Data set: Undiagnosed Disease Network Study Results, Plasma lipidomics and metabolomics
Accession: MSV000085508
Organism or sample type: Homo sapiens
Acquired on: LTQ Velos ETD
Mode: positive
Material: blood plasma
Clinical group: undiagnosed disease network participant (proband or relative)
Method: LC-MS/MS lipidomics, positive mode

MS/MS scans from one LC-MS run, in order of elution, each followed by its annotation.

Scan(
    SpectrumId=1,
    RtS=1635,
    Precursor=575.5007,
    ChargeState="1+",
    peaks=[(93.0694, 133, "C7H9+"), (95.0851, 747, "C7H11+"), (97.1007, 176, "C7H13+"), (107.0852, 125, "C8H11+"), (109.1008, 475, "C8H13+"), (121.1009, 211, "C9H13+"), (123.1165, 331, "C9H15+"), (135.1166, 174, "C10H15+"), (137.1322, 176, "C10H17+"), (149.1322, 115, "C11H17+"), (161.1322, 102, "C12H17+"), (239.2365, 127, "C16H31O+"), (263.2365, 243, "C18H31O+"), (575.5026, 999, "C37H67O4+ (precursor)")]
)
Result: The ion is C37H67O4+. Likely class: Glycerolipids. Confidence 0.99.

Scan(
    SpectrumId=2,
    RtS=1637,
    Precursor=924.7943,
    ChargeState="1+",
    peaks=[(95.0851, 451, "C7H11+"), (109.1008, 319, "C8H13+"), (121.1009, 331, "C9H13+"), (123.1165, 205, "C9H15+"), (135.1166, 271, "C10H15+"), (163.1478, 194, "C12H19+"), (263.2365, 236, "C18H31O+"), (599.5024, 271, "C39H67O4+"), (601.5184, 767, "C39H69O4+"), (602.5218, 265), (625.5175, 651, "C41H69O4+"), (626.5215, 233), (627.5331, 999, "C41H71O4+"), (628.5372, 371)]
)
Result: Level 3: TG 56:6 | C59H102O6 | [M+NH4]+.

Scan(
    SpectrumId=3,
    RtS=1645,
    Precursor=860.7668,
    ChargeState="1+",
    peaks=[(95.0850, 260, "C7H11+"), (97.1007, 83, "C7H13+"), (109.1007, 195, "C8H13+"), (121.1009, 128, "C9H13+"), (123.1165, 132, "C9H15+"), (135.1165, 115, "C10H15+"), (225.2206, 84, "C15H29O+"), (263.2365, 150, "C18H31O+"), (265.2520, 130, "C18H33O+"), (561.4870, 736, "C36H65O4+"), (563.5024, 999, "C36H67O4+"), (575.5022, 272, "C37H67O4+"), (587.5020, 277, "C38H67O4+"), (601.5180, 667, "C39H69O4+")]
)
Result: [M+NH4]+ of TG 51:3, C54H98O6 (rule-based lipid annotation). Only the total of carbons and double bonds is known.

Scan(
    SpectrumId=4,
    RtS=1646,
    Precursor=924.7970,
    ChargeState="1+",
    peaks=[(95.0851, 828, "C7H11+"), (109.1008, 563, "C8H13+"), (119.0852, 376, "C9H11+"), (121.1009, 519, "C9H13+"), (123.1165, 328, "C9H15+"), (133.1010, 367, "C10H13+"), (135.1166, 486, "C10H15+"), (339.2885, 346, "C21H39O3+"), (575.5027, 999, "C37H67O4+"), (601.5187, 595, "C39H69O4+"), (603.5338, 359, "C39H71O4+"), (625.5179, 835, "C41H69O4+"), (627.5336, 994, "C41H71O4+"), (651.5332, 813, "C43H71O4+")]
)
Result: triacylglycerol; TG 56:6; C59H102O6; [M+NH4]+.

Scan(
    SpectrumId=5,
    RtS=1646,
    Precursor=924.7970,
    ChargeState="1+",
    peaks=[(313.3052, 22), (575.5253, 169, "C37H69NO3+•"), (577.5260, 96), (599.5445, 25), (601.5524, 163, "C40H73O3+"), (603.5447, 154), (625.5502, 235), (627.5443, 167), (629.5803, 30), (651.5383, 252), (889.7932, 64), (907.7740, 999, "C59H103O6+ (loss of NH3)")]
)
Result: C59H106NO6+; most likely C59H102O6 as [M+NH4]+. No structure assigned. Confidence 1.00.

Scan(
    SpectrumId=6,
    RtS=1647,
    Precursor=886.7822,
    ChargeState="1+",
    peaks=[(95.0850, 214, "C7H11+"), (97.1007, 73, "C7H13+"), (109.1007, 158, "C8H13+"), (121.1007, 111, "C9H13+"), (123.1164, 104, "C9H15+"), (135.1165, 108, "C10H15+"), (149.1321, 78, "C11H17+"), (251.2361, 69, "C17H31O+"), (263.2362, 159, "C18H31O+"), (265.2519, 101, "C18H33O+"), (587.5018, 568, "C38H67O4+"), (589.5177, 999, "C38H69O4+"), (599.5018, 270, "C39H67O4+"), (601.5176, 492, "C39H69O4+")]
)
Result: [M+NH4]+ of TG 53:4, C56H100O6 (rule-based lipid annotation). Sum composition; the individual chains are not resolved.

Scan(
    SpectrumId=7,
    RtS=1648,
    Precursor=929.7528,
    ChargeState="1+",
    peaks=[(339.2888, 26, "C21H39O3+"), (577.5172, 34), (599.5002, 33), (603.5336, 50, "C39H71O4+"), (623.5007, 24), (625.5167, 131), (626.5210, 44), (647.4998, 184), (648.5032, 66), (649.5155, 41), (651.5330, 43), (673.5147, 86, "C43H70NaO4+"), (674.5190, 34), (929.7556, 999, "C59H102NaO6+ (precursor)")]
)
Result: C59H102NaO6+; most likely C59H102O6 as [M+Na]+. No structure assigned. Likely class: Glycerolipids. Confidence 0.96.

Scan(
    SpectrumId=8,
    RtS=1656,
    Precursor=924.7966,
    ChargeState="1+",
    peaks=[(91.0537, 163, "C7H7+"), (95.0850, 254, "C7H11+"), (105.0694, 143, "C8H9+"), (109.1008, 165, "C8H13+"), (119.0852, 204, "C9H11+"), (121.1008, 176, "C9H13+"), (133.1009, 188, "C10H13+"), (203.1790, 342, "C15H23+"), (269.2258, 145, "C20H29+"), (337.2729, 163, "C21H37O3+"), (339.2886, 295, "C21H39O3+"), (341.3041, 178, "C21H41O3+"), (603.5333, 999, "C39H71O4+"), (625.5177, 243, "C41H69O4+")]
)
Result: triacylglycerol; TG 56:6; C59H102O6; [M+NH4]+. Only the total of carbons and double bonds is known.

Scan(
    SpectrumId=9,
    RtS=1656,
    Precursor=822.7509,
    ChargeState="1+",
    peaks=[(95.0850, 163, "C7H11+"), (97.1007, 76, "C7H13+"), (109.1007, 130, "C8H13+"), (121.1008, 45, "C9H13+"), (123.1165, 78, "C9H15+"), (135.1165, 45, "C10H15+"), (137.1321, 52, "C10H17+"), (211.2053, 100, "C14H27O+"), (239.2364, 93, "C16H31O+"), (265.2519, 122, "C18H33O+"), (523.4707, 921, "C33H63O4+"), (549.4864, 999, "C35H65O4+"), (551.5018, 101, "C35H67O4+"), (577.5175, 778, "C37H69O4+")]
)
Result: [M+NH4]+ of TG 48:1, C51H96O6 (rule-based lipid annotation). Only the total of carbons and double bonds is known.

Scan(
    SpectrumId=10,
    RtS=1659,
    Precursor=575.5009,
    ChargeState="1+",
    peaks=[(93.0694, 118, "C7H9+"), (95.0850, 720, "C7H11+"), (97.1007, 174, "C7H13+"), (107.0851, 113, "C8H11+"), (109.1008, 496, "C8H13+"), (121.1008, 219, "C9H13+"), (123.1165, 304, "C9H15+"), (135.1166, 175, "C10H15+"), (137.1321, 164, "C10H17+"), (149.1321, 112, "C11H17+"), (161.1320, 97, "C12H17+"), (239.2365, 128, "C16H31O+"), (263.2364, 279, "C18H31O+"), (575.5023, 999, "C37H67O4+ (precursor)")]
)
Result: The ion is C37H67O4+. Confidence 0.99.

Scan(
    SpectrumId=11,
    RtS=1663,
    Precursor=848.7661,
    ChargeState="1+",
    peaks=[(95.0851, 132, "C7H11+"), (109.1008, 92, "C8H13+"), (121.1009, 46, "C9H13+"), (123.1165, 75, "C9H15+"), (135.1166, 47, "C10H15+"), (137.1322, 46, "C10H17+"), (239.2364, 113, "C16H31O+"), (263.2365, 67, "C18H31O+"), (313.2729, 49, "C19H37O3+"), (549.4866, 299, "C35H65O4+"), (551.5021, 559, "C35H67O4+"), (575.5024, 999, "C37H67O4+"), (577.5170, 135, "C37H69O4+"), (603.5334, 99, "C39H71O4+")]
)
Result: triacylglycerol; TG 50:2; C53H98O6; [M+NH4]+.

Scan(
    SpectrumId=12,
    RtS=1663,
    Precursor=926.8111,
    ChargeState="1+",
    peaks=[(95.0850, 389, "C7H11+"), (109.1008, 260, "C8H13+"), (121.1009, 251, "C9H13+"), (135.1166, 230, "C10H15+"), (149.1322, 149, "C11H17+"), (265.2519, 272, "C18H33O+"), (599.5023, 197, "C39H67O4+"), (601.5184, 341, "C39H69O4+"), (603.5335, 444, "C39H71O4+"), (604.5374, 188), (627.5331, 999, "C41H71O4+"), (628.5368, 438), (629.5494, 584, "C41H73O4+"), (630.5531, 267)]
)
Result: triacylglycerol; TG 56:5; C59H104O6; [M+NH4]+. Sum composition; the individual chains are not resolved.

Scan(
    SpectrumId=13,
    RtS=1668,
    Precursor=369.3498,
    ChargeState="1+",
    peaks=[(95.0851, 67, "C7H11+"), (109.1008, 88, "C8H13+"), (135.1166, 143, "C10H15+"), (147.1166, 189, "C11H15+"), (149.1322, 81, "C11H17+"), (161.1322, 177, "C12H17+"), (175.1478, 86, "C13H19+"), (189.1635, 58, "C14H21+"), (215.1790, 77, "C16H23+"), (243.2103, 77, "C18H27+"), (257.2259, 59, "C19H29+"), (259.2416, 75, "C19H31+"), (287.2727, 55, "C21H35+ (loss of C6H10)"), (369.3510, 999, "C27H45+ (precursor)")]
)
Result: The ion is C27H45+. Likely class: Steroids and steroid derivatives. Confidence 1.00.

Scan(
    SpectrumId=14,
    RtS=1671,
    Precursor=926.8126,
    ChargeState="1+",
    peaks=[(95.0851, 440, "C7H11+"), (109.1008, 301, "C8H13+"), (121.1009, 323, "C9H13+"), (123.1166, 184, "C9H15+"), (135.1167, 277, "C10H15+"), (203.1791, 163, "C15H23+"), (265.2521, 338, "C18H33O+"), (315.2675, 224, "C22H35O+"), (339.2889, 304, "C21H39O3+"), (577.5180, 887, "C37H69O4+"), (603.5339, 623, "C39H71O4+"), (627.5336, 999, "C41H71O4+"), (629.5496, 270, "C41H73O4+"), (653.5492, 629, "C43H73O4+")]
)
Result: Level 3: TG 56:5 | C59H104O6 | [M+NH4]+.

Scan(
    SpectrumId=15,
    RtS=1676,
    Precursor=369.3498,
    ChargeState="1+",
    peaks=[(95.0850, 43, "C7H11+"), (109.1008, 59, "C8H13+"), (135.1166, 100, "C10H15+"), (147.1165, 138, "C11H15+"), (149.1322, 63, "C11H17+"), (161.1322, 134, "C12H17+"), (175.1478, 65, "C13H19+"), (189.1636, 45, "C14H21+"), (203.1790, 42, "C15H23+"), (215.1789, 54, "C16H23+"), (243.2103, 62, "C18H27+"), (257.2258, 48, "C19H29+"), (259.2416, 50, "C19H31+"), (369.3510, 999, "C27H45+ (precursor)")]
)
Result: The ion is C27H45+. Confidence 1.00.

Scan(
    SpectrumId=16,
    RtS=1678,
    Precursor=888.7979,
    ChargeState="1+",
    peaks=[(95.0851, 216, "C7H11+"), (97.1008, 86, "C7H13+"), (109.1008, 166, "C8H13+"), (121.1008, 111, "C9H13+"), (123.1165, 101, "C9H15+"), (135.1166, 110, "C10H15+"), (263.2367, 120, "C18H31O+"), (265.2520, 166, "C18H33O+"), (575.5029, 88, "C37H67O4+"), (589.5182, 999, "C38H69O4+"), (591.5334, 842, "C38H71O4+"), (601.5180, 746, "C39H69O4+"), (603.5330, 184, "C39H71O4+"), (615.5341, 116, "C40H71O4+")]
)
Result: Lipid: TG 53:3 (C56H102O6, [M+NH4]+).

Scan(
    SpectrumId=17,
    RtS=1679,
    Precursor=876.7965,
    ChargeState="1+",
    peaks=[(95.0851, 114, "C7H11+"), (97.1007, 48, "C7H13+"), (109.1009, 84, "C8H13+"), (111.1167, 24), (121.1007, 56, "C9H13+"), (123.1163, 39), (135.1158, 55, "C10H15+"), (149.1320, 29), (239.2358, 42, "C16H31O+"), (247.2421, 48, "C18H31+"), (265.2527, 138, "C18H33O+"), (339.2898, 31), (577.5178, 999, "C37H69O4+"), (603.5342, 498, "C39H71O4+")]
)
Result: triacylglycerol; TG 52:2; C55H102O6; [M+NH4]+.

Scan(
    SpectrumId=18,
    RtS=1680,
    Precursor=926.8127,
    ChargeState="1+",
    peaks=[(91.0536, 180, "C7H7+"), (95.0850, 198, "C7H11+"), (105.0695, 150, "C8H9+"), (109.1007, 150, "C8H13+"), (119.0852, 197, "C9H11+"), (121.1008, 153, "C9H13+"), (133.1009, 179, "C10H13+"), (203.1790, 428, "C15H23+"), (269.2257, 180, "C20H29+"), (339.2886, 331, "C21H39O3+"), (341.3040, 332, "C21H41O3+"), (605.5493, 999, "C39H73O4+"), (625.5175, 223, "C41H69O4+"), (627.5333, 237, "C41H71O4+")]
)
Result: Level 3: TG 56:5 | C59H104O6 | [M+NH4]+.

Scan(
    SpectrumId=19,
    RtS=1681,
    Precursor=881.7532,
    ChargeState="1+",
    peaks=[(95.0852, 16, "C7H11+"), (109.1009, 12, "C8H13+"), (239.2368, 10, "C16H31O+"), (265.2523, 31, "C18H33O+"), (577.5184, 220, "C37H69O4+"), (578.5223, 79), (579.5256, 9), (599.5004, 225), (600.5040, 83), (603.5340, 123, "C39H71O4+"), (604.5378, 46), (625.5159, 146, "C39H70NaO4+"), (626.5197, 54), (881.7554, 999, "C55H102NaO6+ (precursor)")]
)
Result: C55H102NaO6+; most likely C55H102O6 as [M+Na]+. No structure assigned. Likely class: Glycerolipids. Confidence 0.95.

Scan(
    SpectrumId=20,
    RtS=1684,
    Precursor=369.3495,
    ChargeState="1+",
    peaks=[(95.0851, 45, "C7H11+"), (109.1009, 54, "C8H13+"), (135.1167, 95, "C10H15+"), (147.1166, 129, "C11H15+"), (149.1322, 59, "C11H17+"), (161.1322, 130, "C12H17+"), (175.1478, 65, "C13H19+"), (189.1636, 45, "C14H21+"), (215.1791, 51, "C16H23+"), (243.2103, 59, "C18H27+"), (257.2258, 47, "C19H29+"), (259.2417, 50, "C19H31+"), (287.2728, 40, "C21H35+ (loss of C6H10)"), (369.3511, 999, "C27H45+ (precursor)")]
)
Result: The ion is C27H45+. Likely class: Steroids and steroid derivatives. Confidence 1.00.
